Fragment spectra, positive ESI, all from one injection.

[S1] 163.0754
- 105.0335|21 C7H5O+ loss of C3H6O
- 106.0423|10
- 135.1143|15
- 163.0745|100 C10H11O2+ precursor
C10H11O2+; most likely C10H10O2 as [M+H]+. No structure assigned. Observed at 7.1 min.
Ranked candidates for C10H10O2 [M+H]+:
  38% Benzoylacetone, CC(=O)CC(=O)c1ccccc1
  12% Allyl benzoate, C=CCOC(=O)c1ccccc1
  9% 1-(7-methoxycyclohepta-1,3,4,6-tetraen-1-yl)ethanone, COC1=CC=C=CC=C1C(C)=O
  41% other

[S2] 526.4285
- 89.0591|4
- 133.0845|12
- 177.1116|8
- 221.1315|4
- 271.2561|3
- 312.2853|3
- 315.2903|6
- 327.2028|9 C14H31O8+
- 328.2019|4
- 508.3814|3
- 509.4044|65 C27H57O8+ loss of NH3
- 510.4091|30
- 511.4109|4
- 526.4302|100 C27H60NO8+ precursor
C27H60NO8+; most likely C27H56O8 as [M+NH4]+. No structure assigned. Likely class: Organooxygen compounds. Observed at 6.6 min.
Ranked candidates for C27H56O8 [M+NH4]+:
  16% CC(C)CCCCCCCCCCOCCOCCOCCOCCOCCOCCOCCO
  13% CCCCCCCCCCCCCOCCOCCOCCOCCOCCOCCOCCO
  71% other

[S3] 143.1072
- 83.0821|7
- 97.1009|15 C7H13+ loss of CH2O2
- 107.0866|9 C8H11+ loss of 2 H2O
- 125.0963|100 C8H13O+ loss of H2O
- 126.0986|22
- 143.1070|40 C8H15O2+ precursor
C8H15O2+; most likely C8H14O2 as [M+H]+. No structure assigned. Observed at 2.7 min.
Ranked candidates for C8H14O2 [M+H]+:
  12% CCCC1CCCC(=O)O1
  5% gamma-Octanolactone, CCCCC1CCC(=O)O1
  83% other

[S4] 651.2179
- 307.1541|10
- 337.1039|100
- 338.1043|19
Ion formula C36H36NaO10+; adduct and structure open. Observed at 3.1 min.

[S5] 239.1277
- 97.1049|6
- 105.0326|30 C7H5O+
- 109.0994|5
- 117.0904|14 C6H13O2+
- 161.1349|8
- 163.0389|16
- 163.0749|100 C10H11O2+ loss of C3H8O2
- 164.0814|16
C13H19O4+; most likely C13H18O4 as [M+H]+. No structure assigned. Likely class: Benzene and substituted derivatives. Observed at 5.2 min.
Ranked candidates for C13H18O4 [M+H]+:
  30% 1-(2-hydroxypropoxy)propan-2-yl benzoate, CC(O)COCC(C)OC(=O)c1ccccc1
  12% 3-(3-hydroxypropoxy)propyl benzoate, O=C(OCCCOCCCO)c1ccccc1
  6% 2-(2-hydroxypropoxy)propyl benzoate, CC(O)COC(C)COC(=O)c1ccccc1
  6% 1-(1-hydroxypropan-2-yloxy)propan-2-yl benzoate, CC(CO)OCC(C)OC(=O)c1ccccc1
  3% 2-(1-hydroxypropan-2-yloxy)propyl benzoate, CC(CO)OC(C)COC(=O)c1ccccc1
  43% other

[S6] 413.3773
- 93.0707|4 C7H9+
- 95.0858|7 C7H11+
- 97.1045|5
- 109.1059|4
- 112.1234|4
- 133.1037|12
- 159.1140|6
- 161.1247|5
- 173.1292|6
- 179.1398|5
- 187.1424|9
- 201.1623|6 C15H21+
- 213.1567|6
- 215.1743|6
- 227.1589|4
- 241.1985|6
- 255.1995|6
- 274.2584|4
- 283.2356|6
- 298.2486|4
- 300.2616|5
- 395.2348|4
- 395.3072|5
- 395.3675|60 C29H47+ loss of H2O
- 396.3169|4
- 396.3742|8
- 411.3725|4
- 413.3749|100 C29H49O+ precursor
Ion formula C29H49O+; adduct and structure open. Observed at 6.8 min.
Ranked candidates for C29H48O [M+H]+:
  12% C=CCC(C)CCCC(C)C1CCC2C3=C(CCC21C)C1(C)CCC(O)CC1CC3
  7% CCCC(C)=CCCC(C)C1CCC2C3=C(CCC21C)C1(C)CCC(O)CC1CC3
  4% CC(C)CCCC(C)C1CCC2C3=CC=C4CCC(O)CCC4(C)C(CCC21C)C3
  77% other

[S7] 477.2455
- 105.0344|11 C7H5O+
- 163.0748|100 C10H11O2+
- 164.0776|11
- 239.1272|42 C13H19O4+
- 240.1292|8
Ion formula C26H37O8+; adduct and structure open. Likely class: Benzene and substituted derivatives. Observed at 4.0 min.
Ranked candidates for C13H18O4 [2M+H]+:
  30% 1-(2-hydroxypropoxy)propan-2-yl benzoate, CC(O)COCC(C)OC(=O)c1ccccc1
  12% 3-(3-hydroxypropoxy)propyl benzoate, O=C(OCCCOCCCO)c1ccccc1
  8% 1-(1-hydroxypropan-2-yloxy)propan-2-yl benzoate, CC(CO)OCC(C)OC(=O)c1ccccc1
  7% 2-(2-hydroxypropoxy)propyl benzoate, CC(O)COC(C)COC(=O)c1ccccc1
  43% other

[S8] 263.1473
- 97.0993|7
- 125.0725|4
- 125.0968|18 C8H13O+
- 153.0886|7
- 171.1030|13 C9H15O3+ loss of C3H8O3
- 189.1116|61 C9H17O4+ loss of C3H6O2
- 209.1561|12
- 227.1266|91 C12H19O4+ loss of 2 H2O
- 227.1651|16
- 228.1114|7
- 228.1340|11
- 245.1375|100 C12H21O5+ loss of H2O
- 246.1409|23
C12H23O6+; most likely C12H22O6 as [M+H]+. No structure assigned. Likely class: Hydroxy acids and derivatives. Observed at 3.0 min.

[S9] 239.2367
- 81.0708|37 C6H9+
- 83.0867|39 C6H11+
- 85.0787|9
- 85.1015|59 C6H13+
- 86.1054|19
- 95.0858|82 C7H11+
- 96.0905|10
- 97.1009|34 C7H13+
- 99.1234|27
- 105.0370|20
- 109.1022|100 C8H13+
- 110.1015|13
- 111.1198|22
- 113.1322|16 C8H17+
- 117.0958|11
- 123.1165|73 C9H15+
- 125.1345|11
- 135.1227|8
- 137.1319|24 C10H17+
- 141.1622|7 C10H21+ loss of C6H10O
- 155.1776|7
- 163.0439|15
- 163.0751|47
- 164.0770|16
- 165.1693|10
- 179.1708|9
- 221.2252|8 C16H29+ loss of H2O
- 239.2372|76 C16H31O+ precursor
Ion formula C16H31O+; adduct and structure open. Likely class: Fatty Acyls. Observed at 7.6 min.

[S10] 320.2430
- 89.0264|13
- 145.0863|100 C7H13O3+
- 146.0900|8
- 173.0797|6 C8H13O4+
- 201.1480|52 C11H21O3+
- 229.1343|4
- 247.1425|7
- 303.1268|4
- 303.1738|8
- 303.2165|43 C16H31O5+ loss of NH3
- 304.2211|16
C16H34NO5+; most likely C16H30O5 as [M+NH4]+. No structure assigned. Observed at 6.7 min.

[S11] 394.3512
- 89.0578|7
- 133.0847|10
- 151.0819|4
- 177.1122|7
- 183.2048|5
- 195.1217|37 C8H19O5+
- 377.3246|100 C21H45O5+ loss of NH3
- 378.3260|25
- 394.3524|4 C21H48NO5+ precursor
C21H48NO5+; most likely C21H44O5 as [M+NH4]+. No structure assigned. Likely class: Organooxygen compounds. Observed at 6.8 min.
Ranked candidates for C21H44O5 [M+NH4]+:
  24% 2-[2-[2-(2-tridecoxyethoxy)ethoxy]ethoxy]ethanol, CCCCCCCCCCCCCOCCOCCOCCOCCO
  10% 2-[2-[2-[2-(11-methyldodecoxy)ethoxy]ethoxy]ethoxy]ethanol, CC(C)CCCCCCCCCCOCCOCCOCCOCCO
  3% CCCCCCCCCC(C)CCOCCOCCOCCOCCO (in silico)
  63% other

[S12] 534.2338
- 105.0290|10
- 149.0594|100 C9H9O2+
- 150.0613|12
- 193.0867|38 C11H13O3+
- 194.0912|7
- 307.1161|90 C16H19O6+
- 308.1188|16
- 325.1292|11 C16H21O7+
- 337.0728|5
- 351.1390|16
- 534.2336|14 C27H36NO10+ precursor
C27H36NO10+; most likely C27H32O10 as [M+NH4]+. No structure assigned. Likely class: Benzene and substituted derivatives. Observed at 5.8 min.
Ranked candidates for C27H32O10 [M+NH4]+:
  20% O=C(CCCC(=O)OCCOCCOC(=O)c1ccccc1)OCCOCCOC(=O)c1ccccc1 (in silico)
  80% other

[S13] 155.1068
- 95.0500|6 C6H7O+ loss of C3H8O
- 95.0858|5 C7H11+ loss of C2H4O2
- 109.1007|100 C8H13+ loss of CH2O2
- 110.1026|7
- 137.0961|19 C9H13O+ loss of H2O
- 155.1081|34 C9H15O2+ precursor
C9H15O2+; most likely C9H14O2 as [M+H]+. No structure assigned. Observed at 4.3 min.
Ranked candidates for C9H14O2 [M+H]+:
  43% 2-nonen-4-olide, CCCCCC1C=CC(=O)O1
  5% 2-butan-2-yl-2,3-dihydropyran-6-one, CCC(C)C1CC=CC(=O)O1
  3% 2-butyl-3-methyl-2H-furan-5-one, CCCCC1OC(=O)C=C1C
  49% other

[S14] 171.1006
- 81.0707|5 C6H9+ loss of C3H6O3
- 83.0886|11
- 97.0632|4 C6H9O+ loss of C3H6O2
- 97.1002|78 C7H13+ loss of C2H2O3
- 98.1058|8
- 107.0858|24 C8H11+ loss of CH2O2 + H2O
- 111.0741|6
- 125.0973|100 C8H13O+ loss of CH2O2
- 126.0653|8
- 126.0998|11
- 135.0576|4
- 135.0858|5
- 143.1069|10 C8H15O2+ loss of CO
- 153.0926|8 C9H13O2+ loss of H2O
- 171.1022|13 C9H15O3+ precursor
Ion formula C9H15O3+; adduct and structure open. Observed at 3.1 min.
Ranked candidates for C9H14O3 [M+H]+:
  5% 3-butyl-3-methyloxolane-2,5-dione, CCCCC1(C)CC(=O)OC1=O
  5% 3,3,4,4-tetramethyloxane-2,6-dione, CC1(C)CC(=O)OC(=O)C1(C)C
  3% 3-methyl-3-propyloxane-2,6-dione, CCCC1(C)CCC(=O)OC1=O
  87% other

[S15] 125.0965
- 97.1001|11 C7H13+ loss of CO
- 107.0891|10
- 125.0959|100 C8H13O+ precursor
Ion formula C8H13O+; adduct and structure open. Observed at 3.1 min.

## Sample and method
Organism or sample type: Homo sapiens
MS platform: maXis
Extract: 80% methanol
Treatment: decomposition of donor body outdoors
Material: skin swab
Clinical group: deceased
Method: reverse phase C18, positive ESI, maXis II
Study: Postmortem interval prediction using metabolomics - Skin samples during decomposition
